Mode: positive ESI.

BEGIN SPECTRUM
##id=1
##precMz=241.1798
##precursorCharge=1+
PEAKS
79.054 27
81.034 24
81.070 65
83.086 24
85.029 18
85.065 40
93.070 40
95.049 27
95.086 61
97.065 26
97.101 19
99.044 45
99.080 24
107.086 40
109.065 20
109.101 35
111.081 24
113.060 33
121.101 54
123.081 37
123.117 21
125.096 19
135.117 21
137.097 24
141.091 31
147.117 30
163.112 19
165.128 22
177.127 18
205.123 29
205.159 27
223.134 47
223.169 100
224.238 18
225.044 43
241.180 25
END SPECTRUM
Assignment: Likely formula C14H24O3 ([M+H]+, ion C14H25O3+). RT = 8.3 min.
Peak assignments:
  241.180: precursor
  223.169: C14H23O2+ loss of H2O
  205.159: C14H21O+ loss of 2 H2O
  177.127: C12H17O+ loss of C2H8O2
  165.128: C11H17O+ loss of C3H8O2
  163.112: C11H15O+ loss of C3H10O2
  147.117: C11H15+ loss of C3H10O3
  141.091: C8H13O2+
  137.097: C9H13O+
  135.117: C10H15+
  125.096: C8H13O+
  123.117: C9H15+
  123.081: C8H11O+
  121.101: C9H13+
  113.060: C6H9O2+
  111.081: C7H11O+
  109.101: C8H13+
  109.065: C7H9O+
  107.086: C8H11+
  99.080: C6H11O+
  99.044: C5H7O2+
  97.101: C7H13+
  97.065: C6H9O+
  95.086: C7H11+
  95.049: C6H7O+
  93.070: C7H9+
  85.065: C5H9O+
  85.029: C4H5O2+
  83.086: C6H11+
  81.070: C6H9+
  81.034: C5H5O+
  79.054: C6H7+

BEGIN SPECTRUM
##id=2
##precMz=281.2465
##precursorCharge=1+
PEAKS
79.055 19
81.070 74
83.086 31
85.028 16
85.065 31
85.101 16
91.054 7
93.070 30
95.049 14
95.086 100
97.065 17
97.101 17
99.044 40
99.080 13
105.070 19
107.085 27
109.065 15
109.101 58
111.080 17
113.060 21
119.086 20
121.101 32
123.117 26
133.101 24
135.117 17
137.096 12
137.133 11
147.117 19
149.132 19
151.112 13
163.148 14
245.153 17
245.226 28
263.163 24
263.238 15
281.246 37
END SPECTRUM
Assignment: Composition C18H33O2+; not identified further. Likely class: Fatty Acyls. RT = 8.4 min.
Peak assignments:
  281.246: precursor
  263.238: C18H31O+ loss of H2O
  245.226: C18H29+ loss of 2 H2O
  163.148: C12H19+
  151.112: C10H15O+
  149.132: C11H17+
  147.117: C11H15+
  137.133: C10H17+
  137.096: C9H13O+
  135.117: C10H15+
  133.101: C10H13+
  123.117: C9H15+
  121.101: C9H13+
  119.086: C9H11+
  113.060: C6H9O2+
  111.080: C7H11O+
  109.101: C8H13+
  109.065: C7H9O+
  107.085: C8H11+
  105.070: C8H9+
  99.080: C6H11O+
  99.044: C5H7O2+
  97.101: C7H13+
  97.065: C6H9O+
  95.086: C7H11+
  95.049: C6H7O+
  93.070: C7H9+
  91.054: C7H7+
  85.101: C6H13+
  85.065: C5H9O+
  85.028: C4H5O2+
  83.086: C6H11+
  81.070: C6H9+
  79.055: C6H7+

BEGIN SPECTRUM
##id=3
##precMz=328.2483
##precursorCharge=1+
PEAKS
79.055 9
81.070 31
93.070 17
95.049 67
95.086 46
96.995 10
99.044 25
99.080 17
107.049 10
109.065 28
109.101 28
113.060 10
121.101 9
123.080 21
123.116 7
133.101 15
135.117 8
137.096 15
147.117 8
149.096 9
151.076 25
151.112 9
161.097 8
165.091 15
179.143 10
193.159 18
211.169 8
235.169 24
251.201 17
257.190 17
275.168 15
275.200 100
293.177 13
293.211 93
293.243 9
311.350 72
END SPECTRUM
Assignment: Likely formula C18H30O4 ([M+NH4]+, ion C18H34NO4+). RT = 8.5 min.
Peak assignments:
  293.211: C18H29O3+ loss of H2O + NH3
  275.200: C18H27O2+ loss of 2 H2O + NH3
  257.190: C18H25O+ loss of H9NO3
  251.201: C16H27O2+ loss of C2H7NO2
  235.169: C15H23O2+ loss of C3H11NO2
  211.169: C13H23O2+
  193.159: C13H21O+
  179.143: C12H19O+
  165.091: C10H13O2+
  161.097: C11H13O+
  151.112: C10H15O+
  151.076: C9H11O2+
  149.096: C10H13O+
  147.117: C11H15+
  137.096: C9H13O+
  135.117: C10H15+
  133.101: C10H13+
  123.116: C9H15+
  123.080: C8H11O+
  121.101: C9H13+
  113.060: C6H9O2+
  109.101: C8H13+
  109.065: C7H9O+
  107.049: C7H7O+
  99.080: C6H11O+
  99.044: C5H7O2+
  95.086: C7H11+
  95.049: C6H7O+
  93.070: C7H9+
  81.070: C6H9+
  79.055: C6H7+

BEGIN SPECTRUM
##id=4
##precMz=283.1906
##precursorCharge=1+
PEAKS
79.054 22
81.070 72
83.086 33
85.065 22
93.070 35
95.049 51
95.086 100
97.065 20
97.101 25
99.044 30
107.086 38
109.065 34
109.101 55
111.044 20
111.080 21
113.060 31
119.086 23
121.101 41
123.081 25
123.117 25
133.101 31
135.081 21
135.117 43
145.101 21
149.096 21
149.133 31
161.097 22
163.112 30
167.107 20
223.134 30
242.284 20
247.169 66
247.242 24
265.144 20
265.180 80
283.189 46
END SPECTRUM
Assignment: Likely formula C16H26O4 ([M+H]+, ion C16H27O4+). RT = 8.5 min.
Peak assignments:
  283.189: precursor
  265.180: C16H25O3+ loss of H2O
  247.169: C16H23O2+ loss of 2 H2O
  223.134: C13H19O3+ loss of C3H8O
  167.107: C10H15O2+
  163.112: C11H15O+
  149.133: C11H17+
  149.096: C10H13O+
  145.101: C11H13+
  135.117: C10H15+
  135.081: C9H11O+
  133.101: C10H13+
  123.117: C9H15+
  123.081: C8H11O+
  121.101: C9H13+
  119.086: C9H11+
  113.060: C6H9O2+
  111.080: C7H11O+
  111.044: C6H7O2+
  109.101: C8H13+
  109.065: C7H9O+
  107.086: C8H11+
  99.044: C5H7O2+
  97.101: C7H13+
  97.065: C6H9O+
  95.086: C7H11+
  95.049: C6H7O+
  93.070: C7H9+
  85.065: C5H9O+
  83.086: C6H11+
  81.070: C6H9+
  79.054: C6H7+

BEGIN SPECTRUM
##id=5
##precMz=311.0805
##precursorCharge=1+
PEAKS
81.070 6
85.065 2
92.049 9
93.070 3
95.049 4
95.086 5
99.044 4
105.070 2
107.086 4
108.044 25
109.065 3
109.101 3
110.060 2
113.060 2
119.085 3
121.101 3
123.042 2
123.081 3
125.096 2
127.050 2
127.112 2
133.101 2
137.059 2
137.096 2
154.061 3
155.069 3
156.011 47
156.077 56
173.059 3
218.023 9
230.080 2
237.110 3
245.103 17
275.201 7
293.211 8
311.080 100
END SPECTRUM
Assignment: Tentative: Sulfadimethoxine (C12H14N4O4S, [M+H]+), COc1cc(NS(=O)(=O)c2ccc(N)cc2)nc(OC)n1, or a close isomer. Could also be Sulfadoxine (COc1ncnc(NS(=O)(=O)c2ccc(N)cc2)c1OC). Compound class: Benzene and substituted derivatives. RT = 8.5 min.
Peak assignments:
  311.080: precursor
  245.103: C12H13N4O2+ loss of H2O2S
  218.023: C6H8N3O4S+ loss of C6H7N
  156.077: C6H10N3O2+
  156.011: C6H6NO2S+
  154.061: C6H8N3O2+
  127.050: C5H7N2O2+
  110.060: C6H8NO+
  108.044: C6H6NO+
  92.049: C6H6N+

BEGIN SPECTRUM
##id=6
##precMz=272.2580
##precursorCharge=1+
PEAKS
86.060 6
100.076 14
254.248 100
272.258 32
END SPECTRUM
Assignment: Likely formula C16H33NO2 ([M+H]+, ion C16H34NO2+). RT = 8.5 min.
Possible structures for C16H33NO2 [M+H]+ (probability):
  CCCCCCCCCCCCN1CCOC(O)C1 (in silico) (0.11)
  other (0.89)
Peak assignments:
  272.258: precursor
  254.248: C16H32NO+ loss of H2O
  100.076: C5H10NO+
  86.060: C4H8NO+

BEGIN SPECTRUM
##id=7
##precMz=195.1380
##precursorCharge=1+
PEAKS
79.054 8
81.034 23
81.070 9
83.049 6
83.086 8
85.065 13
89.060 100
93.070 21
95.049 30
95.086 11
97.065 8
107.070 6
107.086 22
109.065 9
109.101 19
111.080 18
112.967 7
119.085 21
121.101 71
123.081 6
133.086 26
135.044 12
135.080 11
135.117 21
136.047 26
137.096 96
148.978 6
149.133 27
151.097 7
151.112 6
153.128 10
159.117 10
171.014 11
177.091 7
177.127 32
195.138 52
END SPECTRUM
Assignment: Composition C12H19O2+; not identified further. RT = 8.6 min.
Peak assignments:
  195.138: precursor
  177.127: C12H17O+ loss of H2O
  159.117: C12H15+ loss of 2 H2O
  153.128: C10H17O+ loss of C2H2O
  151.112: C10H15O+ loss of C2H4O
  149.133: C11H17+ loss of CH2O2
  137.096: C9H13O+ loss of C3H6O
  135.117: C10H15+ loss of C2H4O2
  135.080: C9H11O+ loss of C3H8O
  123.081: C8H11O+ loss of C4H8O
  121.101: C9H13+ loss of C3H6O2
  119.085: C9H11+ loss of C3H8O2
  111.080: C7H11O+ loss of C5H8O
  109.101: C8H13+ loss of C4H6O2
  109.065: C7H9O+ loss of C5H10O
  107.086: C8H11+ loss of C4H8O2
  97.065: C6H9O+ loss of C6H10O
  95.086: C7H11+
  95.049: C6H7O+
  93.070: C7H9+
  85.065: C5H9O+
  83.086: C6H11+
  83.049: C5H7O+
  81.070: C6H9+
  81.034: C5H5O+
  79.054: C6H7+

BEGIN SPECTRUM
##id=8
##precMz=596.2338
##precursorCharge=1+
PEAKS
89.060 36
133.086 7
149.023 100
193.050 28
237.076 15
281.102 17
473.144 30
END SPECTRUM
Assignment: Likely formula C28H34O13 ([M+NH4]+, ion C28H38NO13+). RT = 8.7 min.
Possible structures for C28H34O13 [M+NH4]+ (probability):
  O=C(OCCOCCO)c1ccccc1C(=O)OCCOCCOC(=O)c1ccccc1C(=O)OCCOCCO (0.27)
  other (0.73)
Peak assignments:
  281.102: C14H17O6+
  237.076: C12H13O5+
  193.050: C10H9O4+
  149.023: C8H5O3+
  133.086: C6H13O3+
  89.060: C4H9O2+

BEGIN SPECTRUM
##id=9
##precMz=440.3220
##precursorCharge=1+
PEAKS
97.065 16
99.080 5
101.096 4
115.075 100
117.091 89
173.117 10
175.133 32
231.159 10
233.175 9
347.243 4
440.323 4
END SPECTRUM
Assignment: Likely formula C21H42O8 ([M+NH4]+, ion C21H46NO8+). Likely class: Organooxygen compounds. RT = 8.8 min.
Possible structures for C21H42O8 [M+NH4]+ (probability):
  CC(O)COC(C)COC(C)COC(C)COC(C)COC(C)COCC1CO1 (in silico) (0.13)
  other (0.87)
Peak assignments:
  440.323: precursor
  233.175: C12H25O4+
  231.159: C12H23O4+
  175.133: C9H19O3+
  173.117: C9H17O3+
  117.091: C6H13O2+
  115.075: C6H11O2+
  101.096: C6H13O+
  99.080: C6H11O+
  97.065: C6H9O+

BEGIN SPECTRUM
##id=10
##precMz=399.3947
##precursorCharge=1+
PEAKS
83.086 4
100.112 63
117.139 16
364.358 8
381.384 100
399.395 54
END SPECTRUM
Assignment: Likely formula C24H50N2O2 ([M+H]+, ion C24H51N2O2+). Likely class: Fatty Acyls. RT = 8.8 min.
Possible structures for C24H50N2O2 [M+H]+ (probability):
  N-(6-aminohexyl)-12-hydroxyoctadecanamide, CCCCCCC(O)CCCCCCCCCCC(=O)NCCCCCCN (0.30)
  CCCCCCCCCCCCCCCC(O)CC(=O)NCCCCCCN (in silico) (0.04)
  CCCCCCCCC(O)CCCCCCCCC(=O)NCCCCCCN (in silico) (0.03)
  other (0.63)
Peak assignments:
  399.395: precursor
  381.384: C24H49N2O+ loss of H2O
  364.358: C24H46NO+ loss of H2O + NH3
  117.139: C6H17N2+
  100.112: C6H14N+
  83.086: C6H11+

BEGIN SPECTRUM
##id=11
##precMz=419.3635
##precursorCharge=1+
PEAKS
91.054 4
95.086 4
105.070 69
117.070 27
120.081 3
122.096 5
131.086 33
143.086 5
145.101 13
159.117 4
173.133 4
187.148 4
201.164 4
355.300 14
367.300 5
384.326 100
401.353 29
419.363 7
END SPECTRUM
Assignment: Likely formula C26H46N2O2 ([M+H]+, ion C26H47N2O2+). RT = 8.9 min.
Peak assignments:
  419.363: precursor
  401.353: C26H45N2O+ loss of H2O
  384.326: C26H42NO+ loss of H2O + NH3
  355.300: C25H39O+ loss of CH8N2O
  145.101: C11H13+
  143.086: C11H11+
  131.086: C10H11+
  122.096: C8H12N+
  117.070: C9H9+
  105.070: C8H9+
  95.086: C7H11+

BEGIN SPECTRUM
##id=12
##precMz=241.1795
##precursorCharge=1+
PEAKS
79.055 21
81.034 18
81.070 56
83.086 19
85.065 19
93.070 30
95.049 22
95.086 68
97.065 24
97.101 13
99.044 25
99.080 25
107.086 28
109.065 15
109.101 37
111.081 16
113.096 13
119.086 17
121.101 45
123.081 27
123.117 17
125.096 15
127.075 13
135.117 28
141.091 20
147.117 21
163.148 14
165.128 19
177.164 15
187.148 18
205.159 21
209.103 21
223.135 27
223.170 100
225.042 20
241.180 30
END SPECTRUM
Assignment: Likely formula C14H24O3 ([M+H]+, ion C14H25O3+). RT = 9.0 min.
Peak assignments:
  241.180: precursor
  223.170: C14H23O2+ loss of H2O
  205.159: C14H21O+ loss of 2 H2O
  187.148: C14H19+ loss of 3 H2O
  177.164: C13H21+ loss of CH2O2 + H2O
  165.128: C11H17O+ loss of C3H8O2
  163.148: C12H19+ loss of C2H6O3
  147.117: C11H15+ loss of C3H10O3
  141.091: C8H13O2+
  135.117: C10H15+
  127.075: C7H11O2+
  125.096: C8H13O+
  123.117: C9H15+
  123.081: C8H11O+
  121.101: C9H13+
  119.086: C9H11+
  113.096: C7H13O+
  111.081: C7H11O+
  109.101: C8H13+
  109.065: C7H9O+
  107.086: C8H11+
  99.080: C6H11O+
  99.044: C5H7O2+
  97.101: C7H13+
  97.065: C6H9O+
  95.086: C7H11+
  95.049: C6H7O+
  93.070: C7H9+
  85.065: C5H9O+
  83.086: C6H11+
  81.070: C6H9+
  81.034: C5H5O+
  79.055: C6H7+

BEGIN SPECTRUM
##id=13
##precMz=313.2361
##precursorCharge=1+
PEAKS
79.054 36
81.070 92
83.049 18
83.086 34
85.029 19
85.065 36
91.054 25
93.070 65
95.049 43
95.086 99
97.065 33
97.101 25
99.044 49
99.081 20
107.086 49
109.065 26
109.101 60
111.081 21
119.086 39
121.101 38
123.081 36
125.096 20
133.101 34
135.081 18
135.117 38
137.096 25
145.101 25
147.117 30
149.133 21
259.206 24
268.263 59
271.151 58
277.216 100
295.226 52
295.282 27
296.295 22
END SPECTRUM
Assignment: Likely formula C18H32O4 ([M+H]+, ion C18H33O4+). RT = 9.0 min.
Peak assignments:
  295.226: C18H31O3+ loss of H2O
  277.216: C18H29O2+ loss of 2 H2O
  259.206: C18H27O+ loss of 3 H2O
  149.133: C11H17+
  147.117: C11H15+
  145.101: C11H13+
  137.096: C9H13O+
  135.117: C10H15+
  135.081: C9H11O+
  133.101: C10H13+
  125.096: C8H13O+
  123.081: C8H11O+
  121.101: C9H13+
  119.086: C9H11+
  111.081: C7H11O+
  109.101: C8H13+
  109.065: C7H9O+
  107.086: C8H11+
  99.081: C6H11O+
  99.044: C5H7O2+
  97.101: C7H13+
  97.065: C6H9O+
  95.086: C7H11+
  95.049: C6H7O+
  93.070: C7H9+
  91.054: C7H7+
  85.065: C5H9O+
  85.029: C4H5O2+
  83.086: C6H11+
  83.049: C5H7O+
  81.070: C6H9+
  79.054: C6H7+

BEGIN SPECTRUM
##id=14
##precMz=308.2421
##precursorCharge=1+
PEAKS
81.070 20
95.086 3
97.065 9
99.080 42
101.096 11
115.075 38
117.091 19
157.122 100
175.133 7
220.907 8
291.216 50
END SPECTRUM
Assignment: Likely formula C15H30O5 ([M+NH4]+, ion C15H34NO5+). RT = 9.0 min.
Peak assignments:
  291.216: C15H31O5+ loss of NH3
  175.133: C9H19O3+
  157.122: C9H17O2+
  117.091: C6H13O2+
  115.075: C6H11O2+
  101.096: C6H13O+
  99.080: C6H11O+
  97.065: C6H9O+
  81.070: C6H9+

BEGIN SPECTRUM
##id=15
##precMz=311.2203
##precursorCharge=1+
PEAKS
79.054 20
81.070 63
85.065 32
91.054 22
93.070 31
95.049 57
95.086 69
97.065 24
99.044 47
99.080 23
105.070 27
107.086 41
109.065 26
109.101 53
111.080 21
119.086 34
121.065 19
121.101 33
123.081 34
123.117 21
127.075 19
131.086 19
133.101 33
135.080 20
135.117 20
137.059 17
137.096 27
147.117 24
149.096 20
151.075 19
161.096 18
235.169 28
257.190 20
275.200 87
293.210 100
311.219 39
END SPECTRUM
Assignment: Composition C18H31O4+; not identified further. RT = 9.1 min.
Peak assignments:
  311.219: precursor
  293.210: C18H29O3+ loss of H2O
  275.200: C18H27O2+ loss of 2 H2O
  257.190: C18H25O+ loss of 3 H2O
  235.169: C15H23O2+ loss of C3H8O2
  161.096: C11H13O+
  151.075: C9H11O2+
  149.096: C10H13O+
  147.117: C11H15+
  137.096: C9H13O+
  137.059: C8H9O2+
  135.117: C10H15+
  135.080: C9H11O+
  133.101: C10H13+
  131.086: C10H11+
  127.075: C7H11O2+
  123.117: C9H15+
  123.081: C8H11O+
  121.101: C9H13+
  121.065: C8H9O+
  119.086: C9H11+
  111.080: C7H11O+
  109.101: C8H13+
  109.065: C7H9O+
  107.086: C8H11+
  105.070: C8H9+
  99.080: C6H11O+
  99.044: C5H7O2+
  97.065: C6H9O+
  95.086: C7H11+
  95.049: C6H7O+
  93.070: C7H9+
  91.054: C7H7+
  85.065: C5H9O+
  81.070: C6H9+
  79.054: C6H7+

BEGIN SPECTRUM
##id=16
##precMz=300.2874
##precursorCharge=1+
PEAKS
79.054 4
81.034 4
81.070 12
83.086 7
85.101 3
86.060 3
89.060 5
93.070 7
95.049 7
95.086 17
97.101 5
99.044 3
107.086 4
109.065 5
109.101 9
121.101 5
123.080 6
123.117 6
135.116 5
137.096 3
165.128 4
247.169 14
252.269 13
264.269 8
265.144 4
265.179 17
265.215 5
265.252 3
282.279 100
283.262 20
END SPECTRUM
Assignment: Best ion formula, uncertain: C18H38NO2+. RT = 9.1 min.
Peak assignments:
  283.262: C18H35O2+ loss of NH3
  282.279: C18H36NO+ loss of H2O
  264.269: C18H34N+ loss of 2 H2O
  252.269: C17H34N+ loss of CH4O2
  135.116: C10H15+
  123.117: C9H15+
  123.080: C8H11O+
  121.101: C9H13+
  109.101: C8H13+
  109.065: C7H9O+
  107.086: C8H11+
  97.101: C7H13+
  95.086: C7H11+
  95.049: C6H7O+
  93.070: C7H9+
  83.086: C6H11+
  81.070: C6H9+
  79.054: C6H7+

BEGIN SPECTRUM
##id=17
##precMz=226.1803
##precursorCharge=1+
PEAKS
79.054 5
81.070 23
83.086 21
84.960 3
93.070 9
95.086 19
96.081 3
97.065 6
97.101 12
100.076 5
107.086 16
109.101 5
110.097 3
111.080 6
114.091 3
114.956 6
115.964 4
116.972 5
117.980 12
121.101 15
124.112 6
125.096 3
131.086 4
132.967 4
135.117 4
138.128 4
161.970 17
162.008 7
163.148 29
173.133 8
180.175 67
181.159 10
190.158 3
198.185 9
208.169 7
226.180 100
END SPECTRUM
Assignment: Composition C13H24NO2+; not identified further. RT = 9.2 min.
Peak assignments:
  226.180: precursor
  208.169: C13H22NO+ loss of H2O
  198.185: C12H24NO+ loss of CO
  190.158: C13H20N+ loss of 2 H2O
  181.159: C12H21O+ loss of CH3NO
  180.175: C12H22N+ loss of CH2O2
  173.133: C13H17+ loss of 2 H2O + NH3
  163.148: C12H19+ loss of CH5NO2
  138.128: C9H16N+ loss of C4H8O2
  135.117: C10H15+ loss of C3H9NO2
  131.086: C10H11+ loss of C3H13NO2
  125.096: C8H13O+
  124.112: C8H14N+
  121.101: C9H13+
  114.091: C6H12NO+
  111.080: C7H11O+
  110.097: C7H12N+
  109.101: C8H13+
  107.086: C8H11+
  100.076: C5H10NO+
  97.101: C7H13+
  97.065: C6H9O+
  96.081: C6H10N+
  95.086: C7H11+
  93.070: C7H9+
  83.086: C6H11+
  81.070: C6H9+
  79.054: C6H7+

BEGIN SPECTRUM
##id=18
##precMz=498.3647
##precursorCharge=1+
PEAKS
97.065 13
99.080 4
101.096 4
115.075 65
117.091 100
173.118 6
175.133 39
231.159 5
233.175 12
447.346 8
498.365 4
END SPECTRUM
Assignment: Likely formula C24H48O9 ([M+NH4]+, ion C24H52NO9+). RT = 9.2 min.
Peak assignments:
  498.365: precursor
  233.175: C12H25O4+
  231.159: C12H23O4+
  175.133: C9H19O3+
  173.118: C9H17O3+
  117.091: C6H13O2+
  115.075: C6H11O2+
  101.096: C6H13O+
  97.065: C6H9O+

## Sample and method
Sample: a blank or control run
